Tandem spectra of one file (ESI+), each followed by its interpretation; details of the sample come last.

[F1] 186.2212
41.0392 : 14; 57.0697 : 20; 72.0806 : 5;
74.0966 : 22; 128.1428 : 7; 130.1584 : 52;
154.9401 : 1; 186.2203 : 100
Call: [M+H]+ of Tributylamine (C12H27N); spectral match. CCCCN(CCCC)CCCC. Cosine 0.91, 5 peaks.
Peak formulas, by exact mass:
57.0697 C4H9+ (*CCCC)
72.0806 C4H10N+
74.0966 C4H12N+
128.1428 C8H18N+ (*N(CCCC)CCCC)
130.1584 C8H20N+ (*N(CCCC)CCCC)
186.2203 precursor

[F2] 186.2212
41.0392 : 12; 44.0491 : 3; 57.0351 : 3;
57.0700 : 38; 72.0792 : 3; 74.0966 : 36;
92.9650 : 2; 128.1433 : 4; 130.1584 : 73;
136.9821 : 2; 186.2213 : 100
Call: Ion formula C12H28N+; adduct and structure open. Likely class: Organonitrogen compounds. (p = 1.00).
Peak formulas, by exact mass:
41.0392 C3H5+
57.0700 C4H9+
74.0966 C4H12N+
128.1433 C8H18N+
130.1584 C8H20N+
186.2213 precursor

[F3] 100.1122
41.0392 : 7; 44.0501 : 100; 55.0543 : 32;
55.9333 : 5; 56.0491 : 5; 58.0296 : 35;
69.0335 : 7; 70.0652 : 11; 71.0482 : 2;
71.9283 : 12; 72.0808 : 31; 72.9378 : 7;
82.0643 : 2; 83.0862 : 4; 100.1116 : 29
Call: Likely formula C6H13N ([M+H]+, ion C6H14N+). (p = 0.97).
Structure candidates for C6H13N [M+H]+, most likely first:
CC1CCCCN1, p=0.13
Cyclohexylamine, NC1CCCCC1, p=0.06
2,5-dimethylpyrrolidine, CC1CCC(C)N1, p=0.03
other, p=0.78
Peak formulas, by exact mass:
41.0392 C3H5+
44.0501 C2H6N+
55.0543 C4H7+
56.0491 C3H6N+
70.0652 C4H8N+
72.0808 C4H10N+
100.1116 precursor

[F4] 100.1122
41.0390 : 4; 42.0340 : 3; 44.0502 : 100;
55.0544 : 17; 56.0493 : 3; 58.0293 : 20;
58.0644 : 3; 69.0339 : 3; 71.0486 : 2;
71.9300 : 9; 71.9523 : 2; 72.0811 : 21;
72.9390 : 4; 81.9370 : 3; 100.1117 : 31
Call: Likely formula C6H13N ([M+H]+, ion C6H14N+). (p = 0.97).
Structure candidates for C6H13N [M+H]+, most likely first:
CC1CCCCN1, p=0.13
Cyclohexylamine, NC1CCCCC1, p=0.06
2,5-dimethylpyrrolidine, CC1CCC(C)N1, p=0.03
other, p=0.78
Peak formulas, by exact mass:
41.0390 C3H5+
44.0502 C2H6N+
55.0544 C4H7+
72.0811 C4H10N+
100.1117 precursor

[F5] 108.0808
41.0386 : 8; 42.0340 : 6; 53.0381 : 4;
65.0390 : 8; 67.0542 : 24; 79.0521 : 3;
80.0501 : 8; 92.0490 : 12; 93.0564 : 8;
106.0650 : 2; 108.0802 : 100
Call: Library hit: 2,6-Dimethylpyridine; C7H9N; [M+H]+; Cc1cccc(C)n1. Isomers are not excluded. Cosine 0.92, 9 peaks.
Peak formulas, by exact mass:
41.0386 C3H5+
42.0340 C2H4N+
65.0390 C5H5+
67.0542 C5H7+
80.0501 C5H6N+
92.0490 C6H6N+
93.0564 C6H7N+•
108.0802 precursor

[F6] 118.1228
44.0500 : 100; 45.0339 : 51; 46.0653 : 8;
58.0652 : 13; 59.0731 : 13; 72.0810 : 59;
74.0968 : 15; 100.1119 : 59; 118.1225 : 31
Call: N,N-Diethylethanolamine, C6H15NO, [M+H]+, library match (level 2). SMILES CCN(CC)CCO Isomers are not excluded. (Organic nitrogen compounds / Organonitrogen compounds). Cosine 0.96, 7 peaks.
Peak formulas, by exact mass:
44.0500 C2H6N+
45.0339 C2H5O+
46.0653 C2H8N+
58.0652 C3H8N+
72.0810 C4H10N+
74.0968 C4H12N+
100.1119 C6H14N+
118.1225 precursor

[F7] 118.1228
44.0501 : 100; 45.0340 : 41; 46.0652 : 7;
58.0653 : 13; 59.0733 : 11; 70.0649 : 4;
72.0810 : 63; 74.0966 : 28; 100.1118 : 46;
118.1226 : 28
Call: Putatively N,N-Diethylethanolamine (C6H15NO, [M+H]+): CCN(CC)CCO. (Organic nitrogen compounds > Organonitrogen compounds). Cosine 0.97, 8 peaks.
Peak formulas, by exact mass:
44.0501 C2H6N+
45.0340 C2H5O+
46.0652 C2H8N+
58.0653 C3H8N+
70.0649 C4H8N+
72.0810 C4H10N+
74.0966 C4H12N+
100.1118 C6H14N+
118.1226 precursor

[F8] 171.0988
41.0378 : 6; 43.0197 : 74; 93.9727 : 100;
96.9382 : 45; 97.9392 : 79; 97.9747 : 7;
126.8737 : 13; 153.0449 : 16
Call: No confident match or formula.

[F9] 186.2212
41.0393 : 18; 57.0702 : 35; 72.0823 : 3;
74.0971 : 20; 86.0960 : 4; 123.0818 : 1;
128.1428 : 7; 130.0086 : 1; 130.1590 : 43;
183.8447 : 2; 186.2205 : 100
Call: Ion formula C12H28N+; adduct and structure open. (p = 1.00).
Peak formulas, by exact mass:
41.0393 C3H5+
57.0702 C4H9+
74.0971 C4H12N+
86.0960 C5H12N+
128.1428 C8H18N+
130.1590 C8H20N+
186.2205 precursor

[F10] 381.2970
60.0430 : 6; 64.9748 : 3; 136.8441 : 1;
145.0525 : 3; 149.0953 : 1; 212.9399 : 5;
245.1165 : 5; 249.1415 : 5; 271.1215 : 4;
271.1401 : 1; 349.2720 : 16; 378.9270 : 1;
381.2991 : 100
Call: No confident match or formula.

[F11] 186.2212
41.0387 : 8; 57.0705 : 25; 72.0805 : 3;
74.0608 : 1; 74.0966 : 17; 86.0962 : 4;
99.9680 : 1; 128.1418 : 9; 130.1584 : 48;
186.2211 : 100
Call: Ion formula C12H28N+; adduct and structure open. Likely class: Organonitrogen compounds. (p = 1.00).
Peak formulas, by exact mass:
41.0387 C3H5+
57.0705 C4H9+
72.0805 C4H10N+
74.0966 C4H12N+
86.0962 C5H12N+
130.1584 C8H20N+
186.2211 precursor

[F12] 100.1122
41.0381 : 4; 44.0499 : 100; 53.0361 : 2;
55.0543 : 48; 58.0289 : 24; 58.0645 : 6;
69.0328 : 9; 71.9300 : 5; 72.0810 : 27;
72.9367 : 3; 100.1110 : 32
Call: Likely formula C6H13N ([M+H]+, ion C6H14N+). (p = 0.97).
Structure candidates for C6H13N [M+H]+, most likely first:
CC1CCCCN1, p=0.13
Cyclohexylamine, NC1CCCCC1, p=0.06
2,5-dimethylpyrrolidine, CC1CCC(C)N1, p=0.03
other, p=0.78
Peak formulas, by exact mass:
41.0381 C3H5+
44.0499 C2H6N+
55.0543 C4H7+
58.0645 C3H8N+
72.0810 C4H10N+
100.1110 precursor

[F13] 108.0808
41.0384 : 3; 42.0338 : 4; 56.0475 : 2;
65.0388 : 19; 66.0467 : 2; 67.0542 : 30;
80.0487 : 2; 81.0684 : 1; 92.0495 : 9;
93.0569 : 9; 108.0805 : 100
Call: C7H9N, seen as [M+H]+. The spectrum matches 2,6-Dimethylpyridine, Cc1cccc(C)n1 (MSI level 2). Regioisomers cannot be ruled out by MS2. Belongs to Organoheterocyclic compounds > Pyridines and derivatives. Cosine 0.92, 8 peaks.
Peak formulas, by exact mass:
41.0384 C3H5+
42.0338 C2H4N+
65.0388 C5H5+
67.0542 C5H7+
80.0487 C5H6N+
92.0495 C6H6N+
93.0569 C6H7N+•
108.0805 precursor

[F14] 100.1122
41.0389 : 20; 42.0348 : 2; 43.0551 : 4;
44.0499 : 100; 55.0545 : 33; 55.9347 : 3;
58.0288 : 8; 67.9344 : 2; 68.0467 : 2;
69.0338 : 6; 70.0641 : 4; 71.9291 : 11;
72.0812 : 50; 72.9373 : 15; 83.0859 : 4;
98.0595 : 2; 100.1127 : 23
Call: Likely formula C6H13N ([M+H]+, ion C6H14N+). (p = 0.97).
Structure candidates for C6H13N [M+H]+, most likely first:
CC1CCCCN1, p=0.13
Cyclohexylamine, NC1CCCCC1, p=0.06
2,5-dimethylpyrrolidine, CC1CCC(C)N1, p=0.03
other, p=0.78
Peak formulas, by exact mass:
41.0389 C3H5+
44.0499 C2H6N+
55.0545 C4H7+
72.0812 C4H10N+
83.0859 C6H11+
100.1127 precursor

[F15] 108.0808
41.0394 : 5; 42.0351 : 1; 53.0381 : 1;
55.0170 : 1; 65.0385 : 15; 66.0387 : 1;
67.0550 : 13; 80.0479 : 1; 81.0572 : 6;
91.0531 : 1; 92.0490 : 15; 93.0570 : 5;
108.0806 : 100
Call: Putatively 2,6-Dimethylpyridine (C7H9N, [M+H]+): c1cc(C)nc(C)c1. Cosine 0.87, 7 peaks.
Peak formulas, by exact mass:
41.0394 C3H5+
65.0385 C5H5+
67.0550 C5H7+
92.0490 C6H6N+
93.0570 C6H7N+•
108.0806 precursor

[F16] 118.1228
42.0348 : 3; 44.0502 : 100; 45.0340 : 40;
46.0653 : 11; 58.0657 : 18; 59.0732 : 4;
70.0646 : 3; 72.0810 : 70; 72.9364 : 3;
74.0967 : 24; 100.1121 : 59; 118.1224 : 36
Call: Putatively N,N-Diethylethanolamine (C6H15NO, [M+H]+): CCN(CC)CCO. Belongs to Organic nitrogen compounds > Organonitrogen compounds. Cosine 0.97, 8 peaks.
Peak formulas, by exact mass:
44.0502 C2H6N+
45.0340 C2H5O+
46.0653 C2H8N+
58.0657 C3H8N+
70.0646 C4H8N+
72.0810 C4H10N+
74.0967 C4H12N+
100.1121 C6H14N+
118.1224 precursor

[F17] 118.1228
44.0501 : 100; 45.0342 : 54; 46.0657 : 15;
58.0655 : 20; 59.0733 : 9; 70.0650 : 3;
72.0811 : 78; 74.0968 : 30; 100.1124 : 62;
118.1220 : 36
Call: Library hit: N,N-Diethylethanolamine; C6H15NO; [M+H]+; CCN(CC)CCO. Isomers are not excluded. Class: Organonitrogen compounds. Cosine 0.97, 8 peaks.
Peak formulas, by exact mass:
44.0501 C2H6N+
45.0342 C2H5O+
46.0657 C2H8N+
58.0655 C3H8N+
70.0650 C4H8N+
72.0811 C4H10N+
74.0968 C4H12N+
100.1124 C6H14N+
118.1220 precursor

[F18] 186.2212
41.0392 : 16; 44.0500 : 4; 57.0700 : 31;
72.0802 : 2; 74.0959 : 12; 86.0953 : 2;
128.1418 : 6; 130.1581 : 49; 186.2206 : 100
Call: [M+H]+, C12H27N, CCCCN(CCCC)CCCC, Tributylamine [level 2] No standard was run, so an isomer is possible. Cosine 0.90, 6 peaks.
Peak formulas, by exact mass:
57.0700 C4H9+ (*CCCC)
72.0802 C4H10N+
74.0959 C4H12N+
86.0953 C5H12N+
130.1581 C8H20N+ (*N(CCCC)CCCC)
186.2206 precursor

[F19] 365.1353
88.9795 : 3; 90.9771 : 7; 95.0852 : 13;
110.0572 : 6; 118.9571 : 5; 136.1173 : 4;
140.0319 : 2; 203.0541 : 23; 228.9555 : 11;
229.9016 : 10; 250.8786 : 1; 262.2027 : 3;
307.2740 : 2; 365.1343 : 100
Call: Unknown.

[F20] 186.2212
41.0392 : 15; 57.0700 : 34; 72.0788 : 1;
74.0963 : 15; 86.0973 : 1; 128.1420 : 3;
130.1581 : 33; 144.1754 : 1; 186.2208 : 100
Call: Ion formula C12H28N+; adduct and structure open. Likely class: Organonitrogen compounds. (p = 1.00).
Peak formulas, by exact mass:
41.0392 C3H5+
57.0700 C4H9+
74.0963 C4H12N+
130.1581 C8H20N+
186.2208 precursor

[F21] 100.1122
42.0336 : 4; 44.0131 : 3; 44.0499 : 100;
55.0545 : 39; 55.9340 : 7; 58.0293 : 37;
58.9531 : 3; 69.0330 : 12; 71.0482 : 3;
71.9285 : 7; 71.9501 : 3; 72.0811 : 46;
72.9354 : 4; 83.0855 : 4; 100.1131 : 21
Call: Likely formula C6H13N ([M+H]+, ion C6H14N+). (p = 0.97).
Structure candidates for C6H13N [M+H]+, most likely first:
CC1CCCCN1, p=0.13
Cyclohexylamine, NC1CCCCC1, p=0.06
2,5-dimethylpyrrolidine, CC1CCC(C)N1, p=0.03
other, p=0.78
Peak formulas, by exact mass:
44.0499 C2H6N+
55.0545 C4H7+
72.0811 C4H10N+

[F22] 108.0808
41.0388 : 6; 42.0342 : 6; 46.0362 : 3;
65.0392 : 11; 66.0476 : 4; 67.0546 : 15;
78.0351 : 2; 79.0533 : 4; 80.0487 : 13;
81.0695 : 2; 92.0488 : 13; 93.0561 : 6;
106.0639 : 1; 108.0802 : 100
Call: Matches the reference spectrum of 2,6-Dimethylpyridine. Formula C7H9N, ion [M+H]+, structure Cc1cccc(C)n1. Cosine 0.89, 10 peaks.
Peak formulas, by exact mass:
41.0388 C3H5+
42.0342 C2H4N+
65.0392 C5H5+
67.0546 C5H7+
79.0533 C6H7+
80.0487 C5H6N+
92.0488 C6H6N+
93.0561 C6H7N+•
108.0802 precursor

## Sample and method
Organism or sample type: Homo sapiens
Mass spectrometer: 6545 Q-TOF LC/MS
Data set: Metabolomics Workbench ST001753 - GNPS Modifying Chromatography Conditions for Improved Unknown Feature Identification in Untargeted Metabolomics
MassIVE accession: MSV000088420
